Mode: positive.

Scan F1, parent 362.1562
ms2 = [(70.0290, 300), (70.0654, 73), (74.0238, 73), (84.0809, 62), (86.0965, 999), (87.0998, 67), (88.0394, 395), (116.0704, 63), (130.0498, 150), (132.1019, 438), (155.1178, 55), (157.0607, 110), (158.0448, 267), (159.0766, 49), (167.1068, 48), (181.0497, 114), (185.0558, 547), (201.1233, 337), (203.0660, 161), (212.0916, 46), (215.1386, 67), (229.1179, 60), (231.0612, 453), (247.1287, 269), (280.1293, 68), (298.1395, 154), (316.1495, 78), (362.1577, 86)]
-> Fragment formulas: 231.0612 C8H11N2O6+, 201.1233 C9H17N2O3+, 185.0558 C7H9N2O4+, 132.1019 C6H14NO2+, 88.0394 C3H6NO2+, 86.0965 C5H12N+. Likely formula C14H23N3O8 ([M+H]+, ion C14H24N3O8+). Confidence 0.98. tR 76 s.
Chance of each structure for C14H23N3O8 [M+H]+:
  Asp-Asp-Ile, CCC(C)C(NC(=O)C(CC(=O)O)NC(=O)C(N)CC(=O)O)C(=O)O (12%)
  Asp-Asp-Leu, CC(C)CC(NC(=O)C(CC(=O)O)NC(=O)C(N)CC(=O)O)C(=O)O (11%)
  not listed (77%)

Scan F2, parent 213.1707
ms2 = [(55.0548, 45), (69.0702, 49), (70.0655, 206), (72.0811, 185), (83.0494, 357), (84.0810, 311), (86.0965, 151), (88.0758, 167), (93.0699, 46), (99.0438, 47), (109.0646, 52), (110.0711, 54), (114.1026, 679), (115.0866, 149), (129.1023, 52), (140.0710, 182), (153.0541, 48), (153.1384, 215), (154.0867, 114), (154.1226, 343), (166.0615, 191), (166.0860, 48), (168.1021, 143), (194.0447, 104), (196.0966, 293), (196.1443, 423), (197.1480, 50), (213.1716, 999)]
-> Likely formula C10H20N4O ([M+H]+, ion C10H21N4O+). Confidence 0.97. tR 71 s.
Chance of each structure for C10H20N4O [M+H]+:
  CC(C)=CC(=O)NCCCCNC(=N)N (in silico) (4%)
  CC=C(C)C(=O)NCCCCNC(=N)N (in silico) (3%)
  CCC=CC(=O)NCCCCNC(=N)N (in silico) (3%)
  not listed (90%)

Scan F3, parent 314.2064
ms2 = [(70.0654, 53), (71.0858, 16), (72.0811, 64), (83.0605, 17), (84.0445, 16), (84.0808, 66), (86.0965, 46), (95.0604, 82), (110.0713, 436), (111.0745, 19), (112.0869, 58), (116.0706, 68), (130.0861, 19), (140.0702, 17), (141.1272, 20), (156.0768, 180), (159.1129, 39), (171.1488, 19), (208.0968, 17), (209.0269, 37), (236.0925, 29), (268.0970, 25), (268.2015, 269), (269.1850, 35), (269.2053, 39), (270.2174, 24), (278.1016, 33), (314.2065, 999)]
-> Peaks explained: 268.2015 C14H26N3O2+, 110.0713 C5H8N3+. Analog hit: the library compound | CCCCCCCCC(=O)NC(Cc1c[nH]cn1)C(=O)O | [M+H]+ | delta +18.0106 | +H2O. 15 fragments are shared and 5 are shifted. That gives C15H28N3O4+. Reads as water added: a hydrated form, or a less dehydrated ion of the same compound. Treat the relationship as a lead only. tR 65 s.

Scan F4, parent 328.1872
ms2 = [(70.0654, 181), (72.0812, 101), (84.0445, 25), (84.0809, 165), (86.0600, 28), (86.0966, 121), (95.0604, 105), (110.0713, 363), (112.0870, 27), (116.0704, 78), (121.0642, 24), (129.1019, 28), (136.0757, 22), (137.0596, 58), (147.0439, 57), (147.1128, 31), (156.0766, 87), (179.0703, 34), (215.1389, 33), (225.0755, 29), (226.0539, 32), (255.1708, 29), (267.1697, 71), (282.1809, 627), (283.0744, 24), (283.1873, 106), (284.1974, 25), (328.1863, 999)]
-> Fragments: 282.1809 C14H24N3O3+, 110.0713 C5H8N3+. Likely formula C15H25N3O5 ([M+H]+, ion C15H26N3O5+). Confidence 0.88. tR 79 s.
Chance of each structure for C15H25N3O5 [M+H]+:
  O=C(CCCCCCC(O)CO)NC(Cc1cnc[nH]1)C(=O)O (in silico) (11%)
  not listed (89%)

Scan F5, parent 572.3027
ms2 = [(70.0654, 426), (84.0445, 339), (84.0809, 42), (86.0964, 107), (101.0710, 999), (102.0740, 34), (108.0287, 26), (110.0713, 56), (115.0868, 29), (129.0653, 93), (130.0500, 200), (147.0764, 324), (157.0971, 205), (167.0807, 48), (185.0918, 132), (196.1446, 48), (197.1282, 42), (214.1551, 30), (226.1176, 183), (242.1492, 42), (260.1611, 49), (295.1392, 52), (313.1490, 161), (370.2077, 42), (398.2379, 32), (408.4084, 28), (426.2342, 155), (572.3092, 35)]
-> Fragment formulas: 101.0710 C4H9N2O+, 70.0654 C4H8N+. Likely formula C24H41N7O9 ([M+H]+, ion C24H42N7O9+). Likely class: Polypeptides. Confidence 0.96. tR 62 s.

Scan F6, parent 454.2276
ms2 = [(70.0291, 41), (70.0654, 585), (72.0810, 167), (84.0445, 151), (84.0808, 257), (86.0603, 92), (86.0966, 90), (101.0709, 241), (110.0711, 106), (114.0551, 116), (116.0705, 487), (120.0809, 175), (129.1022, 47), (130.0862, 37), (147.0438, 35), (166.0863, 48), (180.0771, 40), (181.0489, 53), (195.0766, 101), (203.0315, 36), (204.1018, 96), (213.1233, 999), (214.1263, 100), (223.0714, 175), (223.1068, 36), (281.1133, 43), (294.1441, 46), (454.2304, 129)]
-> Fragments: 213.1233 C10H17N2O3+, 116.0705 C5H10NO2+, 84.0808 C5H10N+, 70.0654 C4H8N+. Likely formula C20H31N5O7 ([M+H]+, ion C20H32N5O7+). Likely class: Polypeptides. Confidence 0.92. tR 88 s.
Chance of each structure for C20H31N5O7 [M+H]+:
  CC(=O)NC(C)C(=O)NC(CCC(N)=O)C(=O)N1CCCC1C(=O)N1CCCC1C(=O)O (in silico) (22%)
  not listed (78%)

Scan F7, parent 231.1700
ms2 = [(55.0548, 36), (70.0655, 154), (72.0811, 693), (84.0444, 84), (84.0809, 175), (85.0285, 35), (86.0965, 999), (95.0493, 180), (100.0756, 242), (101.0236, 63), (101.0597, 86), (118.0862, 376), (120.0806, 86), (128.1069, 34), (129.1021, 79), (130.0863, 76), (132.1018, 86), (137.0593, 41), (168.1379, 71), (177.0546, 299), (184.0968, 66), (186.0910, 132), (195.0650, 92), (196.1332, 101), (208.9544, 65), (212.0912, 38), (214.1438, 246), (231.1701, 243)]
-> Main product ions: 214.1438 C11H20NO3+, 118.0862 C5H12NO2+, 100.0756 C5H10NO+, 95.0493 C6H7O+, 86.0965 C5H12N+, 72.0811 C4H10N+. Likely formula C11H22N2O3 ([M+H]+, ion C11H23N2O3+). Likely class: Carboxylic acids and derivatives. Confidence 0.96. tR 87 s.
Chance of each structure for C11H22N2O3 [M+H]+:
  Leucylvaline, CC(C)CC(N)C(=O)NC(C(=O)O)C(C)C (6%)
  2-(6-aminohexanoylamino)-3-methylbutanoic acid, CC(C)C(NC(=O)CCCCCN)C(=O)O (3%)
  2-(5-aminopentanoylamino)-4-methylpentanoic acid, CC(C)CC(NC(=O)CCCCN)C(=O)O (3%)
  not listed (88%)

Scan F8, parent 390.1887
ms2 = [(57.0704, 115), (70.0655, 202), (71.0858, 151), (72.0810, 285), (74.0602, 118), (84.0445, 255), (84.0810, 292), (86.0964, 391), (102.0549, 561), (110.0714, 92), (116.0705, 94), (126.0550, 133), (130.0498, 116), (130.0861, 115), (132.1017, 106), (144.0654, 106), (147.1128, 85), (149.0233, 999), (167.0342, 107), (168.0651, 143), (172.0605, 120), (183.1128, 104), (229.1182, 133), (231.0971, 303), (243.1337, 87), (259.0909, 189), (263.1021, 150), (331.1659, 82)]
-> Main product ions: 149.0233 C8H5O3+, 102.0549 C4H8NO2+. Likely formula C16H27N3O8 ([M+H]+, ion C16H28N3O8+). Confidence 0.91. tR 89 s.

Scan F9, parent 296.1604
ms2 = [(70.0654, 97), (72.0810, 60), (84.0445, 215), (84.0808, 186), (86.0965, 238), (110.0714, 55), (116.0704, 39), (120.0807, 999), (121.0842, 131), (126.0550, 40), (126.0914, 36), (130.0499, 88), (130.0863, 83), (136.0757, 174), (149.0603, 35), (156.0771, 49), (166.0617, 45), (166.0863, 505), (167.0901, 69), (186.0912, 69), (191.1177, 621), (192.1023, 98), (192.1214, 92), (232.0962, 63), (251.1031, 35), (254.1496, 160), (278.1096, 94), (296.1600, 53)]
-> Fragments: 191.1177 C11H15N2O+, 166.0863 C9H12NO2+, 120.0807 C8H10N+, 86.0965 C5H12N+. Likely formula C14H18N2O4 ([M+NH4]+, ion C14H22N3O4+). Confidence 0.84. tR 87 s.
Chance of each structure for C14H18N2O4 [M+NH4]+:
  2-(2-acetamidopropanoylamino)-3-phenylpropanoic acid, CC(=O)NC(C)C(=O)NC(Cc1ccccc1)C(=O)O (10%)
  not listed (90%)

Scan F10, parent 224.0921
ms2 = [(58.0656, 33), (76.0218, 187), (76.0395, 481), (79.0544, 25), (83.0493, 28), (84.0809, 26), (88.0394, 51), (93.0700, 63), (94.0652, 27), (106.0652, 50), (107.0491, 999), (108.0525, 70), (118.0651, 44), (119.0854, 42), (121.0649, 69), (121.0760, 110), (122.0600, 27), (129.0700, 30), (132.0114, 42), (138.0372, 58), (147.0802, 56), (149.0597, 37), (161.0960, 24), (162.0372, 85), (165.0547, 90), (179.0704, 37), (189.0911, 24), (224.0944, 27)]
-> Assigned ions: 165.0547 C9H9O3+, 147.0802 C10H11O+, 121.0649 C8H9O+, 107.0491 C7H7O+, 93.0700 C7H9+, 76.0395 C2H6NO2+. Likely formula C11H13NO4 ([M+H]+, ion C11H14NO4+). Confidence 0.92. tR 82 s.
Chance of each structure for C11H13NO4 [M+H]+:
  2-[3-(4-hydroxyphenyl)propanoylamino]acetic acid, O=C(O)CNC(=O)CCc1ccc(O)cc1 (53%)
  not listed (47%)

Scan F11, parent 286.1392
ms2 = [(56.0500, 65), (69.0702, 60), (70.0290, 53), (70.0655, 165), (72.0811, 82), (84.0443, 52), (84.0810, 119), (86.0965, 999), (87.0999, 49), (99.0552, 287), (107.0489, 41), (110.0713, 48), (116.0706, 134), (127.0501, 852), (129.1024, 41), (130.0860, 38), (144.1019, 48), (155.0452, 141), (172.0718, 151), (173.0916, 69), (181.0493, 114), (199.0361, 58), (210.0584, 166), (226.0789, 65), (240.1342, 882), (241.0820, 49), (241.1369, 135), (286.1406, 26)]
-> Assigned ions: 240.1342 C11H18N3O3+, 172.0718 C6H10N3O3+, 127.0501 C5H7N2O2+, 99.0552 C4H7N2O+, 86.0965 C5H12N+, 70.0655 C4H8N+. Formula C12H19N3O5 ([M+H]+), rings plus double bonds: 5. No structure assigned. tR 70 s.

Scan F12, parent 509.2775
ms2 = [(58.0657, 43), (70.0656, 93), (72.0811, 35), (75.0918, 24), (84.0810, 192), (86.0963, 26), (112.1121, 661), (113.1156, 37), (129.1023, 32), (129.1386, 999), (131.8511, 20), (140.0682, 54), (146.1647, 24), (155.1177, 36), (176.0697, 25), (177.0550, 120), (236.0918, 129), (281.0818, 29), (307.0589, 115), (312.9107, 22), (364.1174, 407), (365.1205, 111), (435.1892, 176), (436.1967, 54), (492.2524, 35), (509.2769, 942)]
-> Likely formula C28H36N4O5 ([M+H]+, ion C28H37N4O5+). Confidence 0.95. tR 71 s.

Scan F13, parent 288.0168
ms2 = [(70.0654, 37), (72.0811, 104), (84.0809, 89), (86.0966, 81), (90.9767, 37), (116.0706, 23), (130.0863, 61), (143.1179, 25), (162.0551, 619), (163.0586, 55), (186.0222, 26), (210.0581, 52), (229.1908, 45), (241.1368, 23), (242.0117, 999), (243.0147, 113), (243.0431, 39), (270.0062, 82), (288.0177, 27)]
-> Fragment formulas: 270.0062 C10H8NO6S+, 242.0117 C9H8NO5S+, 162.0551 C9H8NO2+. Likely formula C10H9NO7S ([M+H]+, ion C10H10NO7S+). Confidence 0.95. tR 70 s.
Chance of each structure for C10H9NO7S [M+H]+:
  O=C(O)CC1C(=O)Nc2ccc(OS(=O)(=O)O)cc21 (in silico) (11%)
  not listed (89%)

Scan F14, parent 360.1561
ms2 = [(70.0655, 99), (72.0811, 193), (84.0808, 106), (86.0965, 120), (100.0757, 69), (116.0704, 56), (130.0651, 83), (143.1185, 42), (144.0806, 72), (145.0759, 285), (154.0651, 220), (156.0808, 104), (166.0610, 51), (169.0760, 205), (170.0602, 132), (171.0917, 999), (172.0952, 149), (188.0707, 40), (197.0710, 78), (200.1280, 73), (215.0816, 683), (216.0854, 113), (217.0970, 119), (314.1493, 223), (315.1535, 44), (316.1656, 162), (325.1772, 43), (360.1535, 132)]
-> Main product ions: 314.1493 C17H20N3O3+, 215.0816 C12H11N2O2+, 171.0917 C11H11N2+, 169.0760 C11H9N2+, 154.0651 C11H8N+, 145.0759 C9H9N2+. Likely formula C18H21N3O5 ([M+H]+, ion C18H22N3O5+). Confidence 0.92. tR 89 s.
Chance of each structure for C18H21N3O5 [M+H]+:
  CC(C)C(NC(=O)C1Cc2c([nH]c3ccccc23)C(C(=O)O)N1)C(=O)O (in silico) (10%)
  not listed (90%)

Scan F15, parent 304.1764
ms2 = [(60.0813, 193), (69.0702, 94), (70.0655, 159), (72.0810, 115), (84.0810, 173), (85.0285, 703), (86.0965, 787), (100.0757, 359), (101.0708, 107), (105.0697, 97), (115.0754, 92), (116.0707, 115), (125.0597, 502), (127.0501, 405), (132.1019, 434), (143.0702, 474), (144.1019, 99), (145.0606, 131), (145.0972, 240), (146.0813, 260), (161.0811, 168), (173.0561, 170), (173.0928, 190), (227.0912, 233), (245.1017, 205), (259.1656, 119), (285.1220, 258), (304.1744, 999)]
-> Main product ions: 143.0702 C7H11O3+, 125.0597 C7H9O2+, 86.0965 C5H12N+, 85.0285 C4H5O2+. Fragments are those of a acylcarnitine. Mass fits CAR 7:1;O2, C14H25NO6, as [M+H]+. Only the carbons, unsaturation and extra oxygens of the chain are known. tR 69 s.

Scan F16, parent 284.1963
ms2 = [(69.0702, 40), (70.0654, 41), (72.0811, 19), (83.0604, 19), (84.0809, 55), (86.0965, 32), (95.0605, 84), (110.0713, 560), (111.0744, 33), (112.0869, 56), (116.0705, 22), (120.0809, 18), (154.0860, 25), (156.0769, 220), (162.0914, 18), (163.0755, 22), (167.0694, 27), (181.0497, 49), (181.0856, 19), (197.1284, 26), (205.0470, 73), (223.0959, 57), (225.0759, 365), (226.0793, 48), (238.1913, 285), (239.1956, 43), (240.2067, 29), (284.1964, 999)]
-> Peaks explained: 238.1913 C13H24N3O+, 156.0769 C6H10N3O2+, 112.0869 C5H10N3+, 110.0713 C5H8N3+, 95.0605 C5H7N2+, 84.0809 C5H10N+. Likely formula C14H25N3O3 ([M+H]+, ion C14H26N3O3+). Likely class: Carboxylic acids and derivatives. Confidence 0.90. tR 81 s.
Chance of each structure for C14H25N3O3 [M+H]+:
  CCCCCCCC(O)NC(Cc1cnc[nH]1)C(=O)O (in silico) (13%)
  not listed (87%)

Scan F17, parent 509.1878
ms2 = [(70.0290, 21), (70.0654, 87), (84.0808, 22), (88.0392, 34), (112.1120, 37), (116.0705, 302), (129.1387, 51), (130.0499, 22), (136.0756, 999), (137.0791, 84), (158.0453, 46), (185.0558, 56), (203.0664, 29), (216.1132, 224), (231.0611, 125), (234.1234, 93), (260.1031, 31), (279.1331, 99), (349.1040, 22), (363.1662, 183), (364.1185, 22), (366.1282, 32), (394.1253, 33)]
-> Assigned ions: 279.1331 C14H19N2O4+, 234.1234 C12H16N3O2+, 231.0611 C8H11N2O6+, 216.1132 C12H14N3O+, 136.0756 C8H10NO+, 116.0705 C5H10NO2+. Likely formula C22H28N4O10 ([M+H]+, ion C22H29N4O10+). Confidence 0.97. tR 89 s.
Chance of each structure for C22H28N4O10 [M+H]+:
  NC(CC(=O)O)C(=O)NC(CC(=O)O)C(=O)NC(Cc1ccc(O)cc1)C(=O)N1CCCC1C(=O)O (in silico) (19%)
  not listed (81%)

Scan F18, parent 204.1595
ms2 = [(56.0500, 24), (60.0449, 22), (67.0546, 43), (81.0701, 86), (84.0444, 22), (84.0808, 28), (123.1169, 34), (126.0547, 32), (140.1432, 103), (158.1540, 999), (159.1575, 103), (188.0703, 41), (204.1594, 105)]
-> Likely formula C10H21NO3 ([M+H]+, ion C10H22NO3+). Likely class: Carboxylic acids and derivatives. Confidence 0.93. tR 76 s.
Chance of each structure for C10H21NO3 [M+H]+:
  NC(CCCCCCCCO)C(=O)O (in silico) (16%)
  2-amino-3-hydroxydecanoic acid, CCCCCCCC(O)C(N)C(=O)O (5%)
  not listed (79%)

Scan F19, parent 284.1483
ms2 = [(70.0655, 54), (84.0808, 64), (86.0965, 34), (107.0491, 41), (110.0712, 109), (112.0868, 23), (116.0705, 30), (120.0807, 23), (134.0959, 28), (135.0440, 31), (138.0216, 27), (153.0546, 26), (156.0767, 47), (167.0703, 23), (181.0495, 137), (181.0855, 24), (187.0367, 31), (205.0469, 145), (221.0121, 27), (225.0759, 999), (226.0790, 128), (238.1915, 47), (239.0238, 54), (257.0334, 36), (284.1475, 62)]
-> Peaks explained: 225.0759 C11H13O5+, 181.0495 C9H9O4+, 84.0808 C5H10N+. Likely formula C14H22NO5 ([M]+, ion C14H22NO5+). Confidence 0.93. tR 77 s.
Chance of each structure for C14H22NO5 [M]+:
  COc1cc(C(=O)OCC[N+](C)(C)C)cc(OC)c1O (in silico) (21%)
  not listed (79%)

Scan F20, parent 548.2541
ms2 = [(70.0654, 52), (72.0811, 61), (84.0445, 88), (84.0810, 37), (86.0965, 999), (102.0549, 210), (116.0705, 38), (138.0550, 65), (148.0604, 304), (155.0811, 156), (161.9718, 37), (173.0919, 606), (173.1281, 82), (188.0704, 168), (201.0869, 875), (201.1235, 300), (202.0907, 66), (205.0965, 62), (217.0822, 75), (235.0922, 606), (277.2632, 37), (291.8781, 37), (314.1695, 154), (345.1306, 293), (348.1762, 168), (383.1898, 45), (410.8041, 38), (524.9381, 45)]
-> Fragments: 235.0922 C8H15N2O6+, 201.1235 C9H17N2O3+, 201.0869 C8H13N2O4+, 173.0919 C7H13N2O3+, 148.0604 C5H10NO4+, 86.0965 C5H12N+. Likely formula C22H37N5O11 ([M+H]+, ion C22H38N5O11+). Likely class: Polypeptides. Confidence 0.98. tR 59 s.

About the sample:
Organism: Mus musculus
MS platform: Q Exactive
Preparation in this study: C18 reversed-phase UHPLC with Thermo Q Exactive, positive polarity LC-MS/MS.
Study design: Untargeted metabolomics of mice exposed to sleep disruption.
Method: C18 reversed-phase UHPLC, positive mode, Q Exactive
Treatment: sleep disruption (group not specified)
Strain: C57BL/6N
Study: ONR MouseStudy
Repository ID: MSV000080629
